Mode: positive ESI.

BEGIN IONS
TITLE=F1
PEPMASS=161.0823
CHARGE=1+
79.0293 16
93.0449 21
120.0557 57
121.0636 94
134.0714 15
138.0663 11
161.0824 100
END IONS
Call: The ion is C8H9N4+. Elutes at 12.4 min.
Fragment ions: 161.0824 precursor; 134.0714 C7H8N3+ (HCN lost); 121.0636 C6H7N3+•; 120.0557 C6H6N3+ (C2H3N lost); 93.0449 C5H5N2+ (C3H4N2 lost); 79.0293 C4H3N2+ (C4H6N2 lost)

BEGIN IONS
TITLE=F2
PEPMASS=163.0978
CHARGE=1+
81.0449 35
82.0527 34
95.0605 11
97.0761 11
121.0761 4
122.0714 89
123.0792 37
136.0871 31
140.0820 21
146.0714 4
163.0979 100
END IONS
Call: The ion is C8H11N4+. Elutes at 12.1 min.
Fragment ions: 163.0979 precursor; 146.0714 C8H8N3+ (NH3 lost); 136.0871 C7H10N3+ (HCN lost); 123.0792 C6H9N3+•; 122.0714 C6H8N3+ (C2H3N lost); 121.0761 C7H9N2+ (CH2N2 lost); 97.0761 C5H9N2+ (C3H2N2 lost); 95.0605 C5H7N2+ (C3H4N2 lost); 81.0449 C4H5N2+ (C4H6N2 lost)

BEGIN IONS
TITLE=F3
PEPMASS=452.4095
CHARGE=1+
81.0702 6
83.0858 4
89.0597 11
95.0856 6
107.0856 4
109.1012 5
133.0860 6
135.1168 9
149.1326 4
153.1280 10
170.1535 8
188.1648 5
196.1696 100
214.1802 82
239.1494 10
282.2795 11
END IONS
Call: Tentative composition C28H54NO3+. Elutes at 12.0 min.
Fragment ions: 282.2795 C18H36NO+; 214.1802 C12H24NO2+; 196.1696 C12H22NO+; 188.1648 C10H22NO2+; 170.1535 C10H20NO+; 153.1280 C10H17O+; 149.1326 C11H17+; 135.1168 C10H15+; 109.1012 C8H13+; 107.0856 C8H11+; 95.0856 C7H11+; 83.0858 C6H11+; 81.0702 C6H9+

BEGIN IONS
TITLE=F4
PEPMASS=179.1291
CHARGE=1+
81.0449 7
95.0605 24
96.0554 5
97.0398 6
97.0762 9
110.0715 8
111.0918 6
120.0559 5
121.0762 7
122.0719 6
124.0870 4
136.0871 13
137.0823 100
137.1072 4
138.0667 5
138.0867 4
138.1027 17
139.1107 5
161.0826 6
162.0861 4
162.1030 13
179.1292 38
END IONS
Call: The ion is C9H15N4+. Elutes at 12.2 min.
Fragment ions: 179.1292 precursor; 162.1030 C9H12N3+ (NH3 lost); 138.1027 C7H12N3+ (C2H3N lost); 137.1072 C8H13N2+ (CH2N2 lost); 137.0823 C6H9N4+ (C3H6 lost); 136.0871 C7H10N3+ (C2H5N lost); 124.0870 C6H10N3+ (C3H5N lost); 122.0719 C6H8N3+ (C3H7N lost); 121.0762 C7H9N2+ (C2H6N2 lost); 120.0559 C6H6N3+ (C3H9N lost); 111.0918 C6H11N2+ (C3H4N2 lost); 110.0715 C5H8N3+ (C4H7N lost); 97.0762 C5H9N2+ (C4H6N2 lost); 96.0554 C4H6N3+ (C5H9N lost); 95.0605 C5H7N2+ (C4H8N2 lost); 81.0449 C4H5N2+ (C5H10N2 lost)

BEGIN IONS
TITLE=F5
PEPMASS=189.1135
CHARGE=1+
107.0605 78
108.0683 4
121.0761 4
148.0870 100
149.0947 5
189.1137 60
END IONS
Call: The ion is C10H13N4+. Elutes at 12.3 min.
Fragment ions: 189.1137 precursor; 148.0870 C8H10N3+ (C2H3N lost); 121.0761 C7H9N2+ (C3H4N2 lost); 107.0605 C6H7N2+ (C4H6N2 lost)

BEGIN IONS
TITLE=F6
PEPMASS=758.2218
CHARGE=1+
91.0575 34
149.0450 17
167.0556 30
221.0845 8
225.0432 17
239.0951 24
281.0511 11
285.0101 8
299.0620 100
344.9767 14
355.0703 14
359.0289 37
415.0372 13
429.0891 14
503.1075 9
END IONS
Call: Unassigned. Elutes at 12.5 min.

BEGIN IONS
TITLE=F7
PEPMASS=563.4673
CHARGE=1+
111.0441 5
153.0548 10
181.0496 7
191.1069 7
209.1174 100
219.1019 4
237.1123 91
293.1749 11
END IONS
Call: C35H63O5+; most likely C35H62O5 as [M+H]+. No structure assigned. Elutes at 12.5 min.
Fragment ions: 293.1749 C17H25O4+; 237.1123 C13H17O4+; 219.1019 C13H15O3+; 209.1174 C12H17O3+; 191.1069 C12H15O2+; 181.0496 C9H9O4+; 153.0548 C8H9O3+; 111.0441 C6H7O2+

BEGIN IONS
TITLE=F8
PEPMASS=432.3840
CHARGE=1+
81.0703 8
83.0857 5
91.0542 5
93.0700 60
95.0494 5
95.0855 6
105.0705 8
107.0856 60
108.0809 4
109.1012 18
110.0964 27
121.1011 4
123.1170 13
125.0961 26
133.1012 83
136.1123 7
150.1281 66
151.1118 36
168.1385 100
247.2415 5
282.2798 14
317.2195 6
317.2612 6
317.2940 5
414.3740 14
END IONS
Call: The ion is C28H50NO2+. Elutes at 12.3 min.
Fragment ions: 414.3740 C28H48NO+ (H2O lost); 282.2798 C18H36NO+; 247.2415 C18H31+; 168.1385 C10H18NO+; 151.1118 C10H15O+; 150.1281 C10H16N+; 136.1123 C9H14N+; 133.1012 C10H13+; 125.0961 C8H13O+; 123.1170 C9H15+; 121.1011 C9H13+; 110.0964 C7H12N+; 109.1012 C8H13+; 108.0809 C7H10N+; 107.0856 C8H11+; 105.0705 C8H9+; 95.0855 C7H11+; 95.0494 C6H7O+; 93.0700 C7H9+; 91.0542 C7H7+; 83.0857 C6H11+; 81.0703 C6H9+

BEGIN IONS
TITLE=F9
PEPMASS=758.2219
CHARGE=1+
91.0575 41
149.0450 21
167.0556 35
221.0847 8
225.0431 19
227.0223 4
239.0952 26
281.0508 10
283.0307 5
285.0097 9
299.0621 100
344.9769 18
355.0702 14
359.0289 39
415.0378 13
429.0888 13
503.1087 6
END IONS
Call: Unassigned. Elutes at 12.4 min.

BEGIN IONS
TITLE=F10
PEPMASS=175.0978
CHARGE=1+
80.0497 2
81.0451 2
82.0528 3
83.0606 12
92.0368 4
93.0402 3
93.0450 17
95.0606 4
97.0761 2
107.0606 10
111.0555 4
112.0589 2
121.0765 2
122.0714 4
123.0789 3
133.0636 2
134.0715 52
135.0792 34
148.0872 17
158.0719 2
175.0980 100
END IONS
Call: The ion is C9H11N4+. Elutes at 12.1 min.
Fragment ions: 175.0980 precursor; 158.0719 C9H8N3+ (NH3 lost); 148.0872 C8H10N3+ (HCN lost); 135.0792 C7H9N3+•; 134.0715 C7H8N3+ (C2H3N lost); 122.0714 C6H8N3+ (C3H3N lost); 121.0765 C7H9N2+ (C2H2N2 lost); 107.0606 C6H7N2+ (C3H4N2 lost); 97.0761 C5H9N2+ (C4H2N2 lost); 95.0606 C5H7N2+ (C4H4N2 lost); 93.0450 C5H5N2+ (C4H6N2 lost); 83.0606 C4H7N2+ (C5H4N2 lost); 81.0451 C4H5N2+ (C5H6N2 lost); 80.0497 C5H6N+ (C4H5N3 lost)

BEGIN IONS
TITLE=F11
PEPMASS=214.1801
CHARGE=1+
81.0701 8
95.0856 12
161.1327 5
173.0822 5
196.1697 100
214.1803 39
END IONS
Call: The ion is C12H24NO2+. Elutes at 12.1 min.
Fragment ions: 214.1803 precursor; 196.1697 C12H22NO+ (H2O lost); 161.1327 C12H17+ (2 H2O + NH3 lost); 95.0856 C7H11+; 81.0701 C6H9+

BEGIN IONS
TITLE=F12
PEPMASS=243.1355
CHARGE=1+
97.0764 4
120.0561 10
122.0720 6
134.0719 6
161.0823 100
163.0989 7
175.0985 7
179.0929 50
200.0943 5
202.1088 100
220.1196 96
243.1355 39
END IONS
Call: The ion is C12H15N6+. This ion alone may not settle the call. Elutes at 12.3 min.
Fragment ions: 243.1355 precursor; 202.1088 C10H12N5+ (C2H3N lost); 175.0985 C9H11N4+ (C3H4N2 lost); 163.0989 C8H11N4+ (C4H4N2 lost); 161.0823 C8H9N4+ (C4H6N2 lost); 134.0719 C7H8N3+; 122.0720 C6H8N3+; 120.0561 C6H6N3+; 97.0764 C5H9N2+

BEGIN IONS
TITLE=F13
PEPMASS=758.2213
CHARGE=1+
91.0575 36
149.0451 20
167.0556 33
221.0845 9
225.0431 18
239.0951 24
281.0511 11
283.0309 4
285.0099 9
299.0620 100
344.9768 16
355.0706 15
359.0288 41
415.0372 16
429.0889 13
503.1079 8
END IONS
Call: Not annotated. Elutes at 12.6 min.

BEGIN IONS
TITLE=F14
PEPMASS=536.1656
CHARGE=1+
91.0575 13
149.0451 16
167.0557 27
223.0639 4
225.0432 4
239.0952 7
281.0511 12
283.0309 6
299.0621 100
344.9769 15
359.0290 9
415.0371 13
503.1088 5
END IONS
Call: No confident match or formula. Elutes at 12.4 min.

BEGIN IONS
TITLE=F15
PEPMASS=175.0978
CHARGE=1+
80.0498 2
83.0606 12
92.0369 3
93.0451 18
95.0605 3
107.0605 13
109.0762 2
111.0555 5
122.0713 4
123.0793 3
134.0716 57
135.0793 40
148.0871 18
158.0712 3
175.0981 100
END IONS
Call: The ion is C9H11N4+. Elutes at 12.5 min.
Fragment ions: 175.0981 precursor; 158.0712 C9H8N3+ (NH3 lost); 148.0871 C8H10N3+ (HCN lost); 135.0793 C7H9N3+•; 134.0716 C7H8N3+ (C2H3N lost); 122.0713 C6H8N3+ (C3H3N lost); 109.0762 C6H9N2+ (C3H2N2 lost); 107.0605 C6H7N2+ (C3H4N2 lost); 95.0605 C5H7N2+ (C4H4N2 lost); 93.0451 C5H5N2+ (C4H6N2 lost); 83.0606 C4H7N2+ (C5H4N2 lost); 80.0498 C5H6N+ (C4H5N3 lost)

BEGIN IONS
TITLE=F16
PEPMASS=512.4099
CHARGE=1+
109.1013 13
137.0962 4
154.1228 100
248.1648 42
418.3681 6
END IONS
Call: The ion is C33H54NO3+. Elutes at 12.4 min.
Fragment ions: 418.3681 C27H48NO2+ (C6H6O lost); 248.1648 C15H22NO2+; 154.1228 C9H16NO+; 137.0962 C9H13O+; 109.1013 C8H13+

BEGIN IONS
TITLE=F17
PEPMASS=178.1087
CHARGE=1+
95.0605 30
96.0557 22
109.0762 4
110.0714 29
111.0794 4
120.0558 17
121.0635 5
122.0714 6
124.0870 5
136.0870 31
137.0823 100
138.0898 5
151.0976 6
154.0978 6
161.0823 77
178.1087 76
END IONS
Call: The ion is C8H12N5+. Elutes at 12.2 min.
Fragment ions: 178.1087 precursor; 161.0823 C8H9N4+ (NH3 lost); 151.0976 C7H11N4+ (HCN lost); 137.0823 C6H9N4+ (C2H3N lost); 136.0870 C7H10N3+ (CH2N2 lost); 124.0870 C6H10N3+ (C2H2N2 lost); 122.0714 C6H8N3+ (C2H4N2 lost); 120.0558 C6H6N3+ (C2H6N2 lost); 110.0714 C5H8N3+ (C3H4N2 lost); 109.0762 C6H9N2+ (C2H3N3 lost); 96.0557 C4H6N3+ (C4H6N2 lost); 95.0605 C5H7N2+ (C3H5N3 lost)

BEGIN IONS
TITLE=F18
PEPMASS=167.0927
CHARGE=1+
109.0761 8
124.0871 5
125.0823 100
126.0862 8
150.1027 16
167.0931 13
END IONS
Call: C7H11N4O+; most likely C7H10N4O as [M+H]+. No structure assigned. Class: Organonitrogen compounds. Elutes at 12.1 min.
Fragment ions: 167.0931 precursor; 125.0823 C5H9N4+ (C2H2O lost); 124.0871 C6H10N3+ (HNCO lost); 109.0761 C6H9N2+ (CH2N2O lost)
Ranked candidates for C7H10N4O [M+H]+: CC(=O)Nc1nc(C)nc(C)n1 (in silico) (0.06); CC(=O)Nc1nnc(C)c(C)n1 (in silico) (0.05); N-[6-(methylamino)pyrimidin-4-yl]acetamide, CNc1cc(NC(C)=O)ncn1 (0.04); other (0.85)

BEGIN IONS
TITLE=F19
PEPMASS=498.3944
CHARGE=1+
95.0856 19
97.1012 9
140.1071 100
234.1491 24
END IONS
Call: The ion is C32H52NO3+. Elutes at 12.2 min.
Fragment ions: 234.1491 C14H20NO2+; 140.1071 C8H14NO+; 97.1012 C7H13+; 95.0856 C7H11+

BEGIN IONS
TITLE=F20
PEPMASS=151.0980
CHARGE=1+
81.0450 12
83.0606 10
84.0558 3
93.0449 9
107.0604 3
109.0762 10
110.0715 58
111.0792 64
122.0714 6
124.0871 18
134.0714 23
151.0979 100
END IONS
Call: The ion is C7H11N4+. Elutes at 12.3 min.
Fragment ions: 151.0979 precursor; 134.0714 C7H8N3+ (NH3 lost); 124.0871 C6H10N3+ (HCN lost); 122.0714 C6H8N3+ (CH3N lost); 110.0715 C5H8N3+ (C2H3N lost); 109.0762 C6H9N2+ (CH2N2 lost); 107.0604 C6H7N2+ (CH4N2 lost); 93.0449 C5H5N2+ (C2H6N2 lost); 84.0558 C3H6N3+ (C4H5N lost); 83.0606 C4H7N2+ (C3H4N2 lost); 81.0450 C4H5N2+ (C3H6N2 lost)

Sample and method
Source given for the study: environmental samples
Instrument: Q Exactive
Preparation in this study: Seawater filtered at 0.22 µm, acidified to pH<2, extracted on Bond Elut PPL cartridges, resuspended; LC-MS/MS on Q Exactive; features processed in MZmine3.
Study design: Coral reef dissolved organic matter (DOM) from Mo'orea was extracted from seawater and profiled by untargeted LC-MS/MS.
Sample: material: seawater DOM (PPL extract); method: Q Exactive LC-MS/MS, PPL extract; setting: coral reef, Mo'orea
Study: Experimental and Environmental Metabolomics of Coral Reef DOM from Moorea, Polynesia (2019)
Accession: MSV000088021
